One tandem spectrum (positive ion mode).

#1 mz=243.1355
# tall, > 25 %
57.070 [C4H9+]; 243.136 [C14H20NaO2+ (precursor)]
# medium, 5–25 %
71.086 [C5H11+]; 85.101 [C6H13+]; 129.031 [C7H6NaO+]; 233.899
Interpretation: Ion formula C14H20NaO2+; adduct and structure open. Another ion of the same compound would help confirm this. Elutes at 6.1 min.

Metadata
Species: Mus musculus
Mass spectrometer: Q Exactive
Preparation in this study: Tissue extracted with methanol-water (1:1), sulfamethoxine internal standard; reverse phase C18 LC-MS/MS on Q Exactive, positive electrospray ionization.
Study design: Mice received a single intraperitoneal dose of ampicillin, vancomycin or PBS control, and were sampled 1 and 6 days later across many body sites. The study asks how antibiotics change the metabolome of each organ. This subset covers female reproductive, kidney, bladder and adrenal tissues from plates 17-21.
Extract: methanol-water (1:1)
Method: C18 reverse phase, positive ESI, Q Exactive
Sex: female
Material: vagina
Project: ABX 3D Mouse Plates 17-21
Tags: Antibiotics, mouse models
